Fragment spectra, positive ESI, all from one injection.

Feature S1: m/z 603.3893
453.336 (194, C30H45O3+), 445.298 (153), 435.325 (153, C30H43O2+), 313.253 (581, C22H33O+), 295.242 (999, C22H31+), 225.164 (163, C17H21+), 211.148 (265, C16H19+), 197.133 (173, C15H17+), 187.148 (163, C14H19+), 185.133 (265, C14H17+), 183.117 (204, C14H15+), 173.133 (173, C13H17+), 171.117 (224, C13H15+), 169.102 (214, C13H13+), 161.133 (153, C12H17+), 159.117 (255, C12H15+), 157.102 (357, C12H13+), 155.086 (204, C12H11+), 145.101 (275, C11H13+), 143.085 (296, C11H11+), 133.101 (173, C10H13+), 131.086 (245, C10H11+), 129.070 (153, C10H9+), 121.101 (214, C9H13+), 119.086 (357, C9H11+), 109.102 (184, C8H13+), 107.085 (357, C8H11+), 105.070 (326, C8H9+), 95.085 (520, C7H11+), 93.070 (316, C7H9+), 91.054 (326, C7H7+), 81.070 (347, C6H9+), 79.054 (163, C6H7+), 73.028 (948, C3H5O2+), 69.070 (173, C5H9+), 67.054 (275, C5H7+)
Ion formula C35H55O8+; adduct and structure open. Estimated probability 0.98.

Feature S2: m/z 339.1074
177.055 (999, C10H9O3+), 163.039 (191, C9H7O3+), 149.059 (196, C9H9O2+), 145.029 (75, C9H5O2+), 135.044 (79, C8H7O2+), 134.036 (71), 117.033 (196, C8H5O+), 89.038 (254, C7H5+), 69.034 (125, C4H5O+)
Ion formula C16H19O8+; adduct and structure open. Estimated probability 1.00.

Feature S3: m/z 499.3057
499.307 (86, C30H43O6+ (precursor)), 481.294 (183, C30H41O5+ loss of H2O), 463.283 (96, C30H39O4+ loss of 2 H2O), 189.128 (286, C13H17O+), 183.117 (65, C14H15+), 171.117 (107, C13H15+), 159.117 (93, C12H15+), 157.102 (114, C12H13+), 155.086 (76, C12H11+), 147.117 (65, C11H15+), 145.101 (134, C11H13+), 143.085 (117, C11H11+), 137.096 (90, C9H13O+), 133.101 (155, C10H13+), 131.085 (117, C10H11+), 129.070 (76, C10H9+), 123.080 (65, C8H11O+), 121.101 (172, C9H13+), 121.065 (93, C8H9O+), 119.085 (320, C9H11+), 117.070 (69, C9H9+), 111.080 (999, C7H11O+), 109.101 (124, C8H13+), 109.065 (65, C7H9O+), 107.086 (172, C8H11+), 105.070 (265, C8H9+), 95.086 (482, C7H11+), 95.049 (107, C6H7O+), 93.070 (245, C7H9+), 91.054 (196, C7H7+), 81.070 (134, C6H9+), 79.054 (86, C6H7+), 69.033 (86, C4H5O+), 67.054 (165, C5H7+), 59.049 (62, C3H7O+), 55.054 (100, C4H7+)
Ion formula C30H43O6+; adduct and structure open. Estimated probability 1.00.

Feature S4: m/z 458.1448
177.055 (999, C10H9O3+), 163.039 (210, C9H7O3+), 149.060 (270, C9H9O2+), 135.044 (170, C8H7O2+), 134.036 (98), 117.033 (160, C8H5O+), 89.038 (340, C7H5+)
Best ion formula, uncertain: C23H24NO9+. This ion alone may not settle the call. Estimated probability 0.74.

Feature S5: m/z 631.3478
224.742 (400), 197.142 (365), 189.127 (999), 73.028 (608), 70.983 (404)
Not annotated.

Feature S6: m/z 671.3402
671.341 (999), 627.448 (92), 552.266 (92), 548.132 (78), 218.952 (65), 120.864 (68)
No annotation.

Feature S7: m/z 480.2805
137.133 (126, C10H17+), 129.055 (65, C6H9O3+), 95.086 (172, C7H11+), 85.028 (276, C4H5O2+), 81.070 (999, C6H9+), 79.054 (86, C6H7+), 71.049 (207, C4H7O+), 69.070 (49, C5H9+), 67.054 (48, C5H7+)
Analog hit: Linalyl beta-vicianoside | C=CC(C)(CCC=C(C)C)OC1OC(COC2OCC(O)C(O)C2O)C(O)C(O)C1O | [M+NH4]+ | delta +14.0157 | +CH2. Ion C22H42NO10+, neutral C22H38O10. The formula is firmer than the structure.

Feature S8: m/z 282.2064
172.113 (241), 145.102 (323, C11H13+), 133.065 (382, C9H9O+), 105.070 (529, C8H9+), 79.054 (411, C6H7+), 67.054 (382, C5H7+), 57.070 (999, C4H9+)
Ion formula C16H28NO3+; adduct and structure open. Estimated probability 0.93.

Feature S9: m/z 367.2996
367.300 (999, C26H39O+ (precursor)), 349.289 (500, C26H37+ loss of H2O), 213.164 (125, C16H21+), 201.164 (161, C15H21+), 189.164 (131, C14H21+), 187.148 (211, C14H19+), 185.132 (119, C14H17+), 175.148 (211, C13H19+), 173.133 (154, C13H17+), 171.117 (123, C13H15+), 163.148 (131, C12H19+), 161.132 (269, C12H17+), 159.117 (211, C12H15+), 157.101 (192, C12H13+), 149.132 (183, C11H17+), 147.117 (250, C11H15+), 145.101 (327, C11H13+), 143.085 (146, C11H11+), 135.117 (250, C10H15+), 133.101 (327, C10H13+), 131.085 (269, C10H11+), 121.101 (327, C9H13+), 119.086 (653, C9H11+), 117.070 (167, C9H9+), 109.101 (384, C8H13+), 107.086 (538, C8H11+), 105.070 (615, C8H9+), 95.085 (653, C7H11+), 93.070 (442, C7H9+), 91.054 (384, C7H7+), 81.070 (500, C6H9+), 79.054 (211, C6H7+), 69.070 (211, C5H9+), 67.054 (346, C5H7+), 59.049 (163, C3H7O+), 55.054 (211, C4H7+)
Ion formula C26H39O+; adduct and structure open. Estimated probability 1.00.

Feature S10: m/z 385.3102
385.311 (935, C26H41O2+ (precursor)), 367.302 (309), 187.148 (419, C14H19+), 171.119 (293), 149.132 (387, C11H17+), 147.116 (306, C11H15+), 133.102 (387, C10H13+), 121.101 (644, C9H13+), 119.085 (677, C9H11+), 109.101 (451, C8H13+), 107.086 (644, C8H11+), 105.070 (677, C8H9+), 95.086 (999, C7H11+), 93.070 (419, C7H9+), 91.054 (419, C7H7+), 81.070 (419, C6H9+), 79.054 (354, C6H7+), 67.054 (451, C5H7+), 53.071 (242), 51.998 (319)
Ion formula C26H41O2+; adduct and structure open. Estimated probability 1.00.

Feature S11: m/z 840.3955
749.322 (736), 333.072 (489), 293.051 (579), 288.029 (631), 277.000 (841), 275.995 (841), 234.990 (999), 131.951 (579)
No confident match or formula.

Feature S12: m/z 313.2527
313.253 (999, C22H33O+ (precursor)), 295.243 (999, C22H31+ loss of H2O), 283.241 (780, C21H31+ loss of CH2O), 171.116 (284, C13H15+), 131.086 (343, C10H11+), 125.986 (250), 121.101 (406, C9H13+), 119.085 (375, C9H11+), 109.101 (312, C8H13+), 105.070 (468, C8H9+), 96.005 (259), 95.087 (269), 91.054 (343, C7H7+), 83.023 (306)
Ion formula C22H33O+; adduct and structure open. Estimated probability 0.95.
Candidates for C22H32O [M+H]+, with the chance of each: CC12CCC(O)CC1CCC1C2CCC23C=CC=CC2CCC13, p=0.06 | not listed, p=0.94

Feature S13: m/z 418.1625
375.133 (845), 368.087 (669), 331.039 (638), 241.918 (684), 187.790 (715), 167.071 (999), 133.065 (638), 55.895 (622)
Not annotated.

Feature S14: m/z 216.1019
201.125 (104), 198.091 (999, C13H12NO+ loss of H2O), 183.068 (358, C12H9NO+•), 180.081 (358, C13H10N+ loss of 2 H2O), 160.040 (130, C9H6NO2+ loss of C4H8), 158.061 (217, C10H8NO+ loss of C3H6O), 152.062 (109, C12H8+•), 150.992 (98), 130.065 (174, C9H8N+ loss of C4H6O2), 48.935 (79)
Ion C13H14NO2+, likely [M+H]+ of C13H13NO2; structure open. Estimated probability 0.87.

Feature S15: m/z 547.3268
397.274 (206, C26H37O3+), 379.263 (216, C26H35O2+), 361.252 (77), 353.246 (67, C24H33O2+), 311.237 (80, C22H31O+), 187.148 (79, C14H19+), 171.117 (103, C13H15+), 169.101 (102, C13H13+), 159.117 (113, C12H15+), 157.101 (102, C12H13+), 155.085 (95, C12H11+), 147.117 (93, C11H15+), 145.101 (175, C11H13+), 143.085 (113, C11H11+), 133.101 (93, C10H13+), 131.085 (113, C10H11+), 129.069 (75, C10H9+), 121.101 (69, C9H13+), 119.086 (227, C9H11+), 117.070 (84, C9H9+), 115.039 (71, C5H7O3+), 109.101 (113, C8H13+), 107.086 (124, C8H11+), 105.070 (216, C8H9+), 95.085 (258, C7H11+), 95.049 (88, C6H7O+), 93.070 (134, C7H9+), 91.054 (185, C7H7+), 85.028 (65, C4H5O2+), 83.049 (76, C5H7O+), 81.070 (134, C6H9+), 79.054 (103, C6H7+), 73.028 (947, C3H5O2+), 69.034 (999, C4H5O+), 67.054 (165, C5H7+), 61.028 (113, C2H5O2+)
Ion formula C31H47O8+; adduct and structure open. Estimated probability 0.91.
Candidates for C31H46O8 [M+H]+, with the chance of each: CC1CC(=O)OC2CC3(C)C4=CCC5C(C)(C)C(OC6OCC(O)C(O)C6O)CCC56CC46C(O)CC3(C)C12, p=0.28 | CC1CC(=O)OC2CC3(C)C4CC(=O)C5C(C)(C)C(OC6OCC(O)C(O)C6O)CCC56CC46CCC3(C)C12 (in silico), p=0.03 | not listed, p=0.69

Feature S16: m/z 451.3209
451.320 (999, C30H43O3+ (precursor)), 267.211 (270, C20H27+), 211.153 (283), 107.086 (333, C8H11+), 105.070 (599, C8H9+), 95.086 (500, C7H11+), 91.054 (293, C7H7+), 79.054 (500, C6H7+)
Best ion formula, uncertain: C30H43O3+. Estimated probability 0.84.

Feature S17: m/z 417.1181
402.903 (99), 367.082 (895, C20H15O7+ loss of CH6O2), 207.029 (260, C10H7O5+), 192.079 (333, C11H12O3+•), 179.033 (96, C9H7O4+), 177.055 (114, C10H9O3+), 175.074 (104), 161.060 (770, C10H9O2+), 160.053 (270, C10H8O2+•), 147.044 (99, C9H7O2+), 146.036 (114, C9H6O2+•), 133.065 (219, C9H9O+), 133.028 (156, C8H5O2+), 132.057 (656, C9H8O+•), 131.049 (999, C9H7O+), 123.044 (187, C7H7O2+), 119.049 (90, C8H7O+), 115.054 (177, C9H7+), 105.070 (166, C8H9+), 104.062 (187), 103.054 (219, C8H7+), 95.049 (323, C6H7O+)
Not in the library, but it fragments like Cleomiscosin A (COc1cc(C2Oc3c(OC)cc4ccc(=O)oc4c3OC2CO)ccc1O) offset by +30.0106 = +CH2O. That gives C21H20O9 ([M+H]+). The formula is firmer than the structure. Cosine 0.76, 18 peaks.
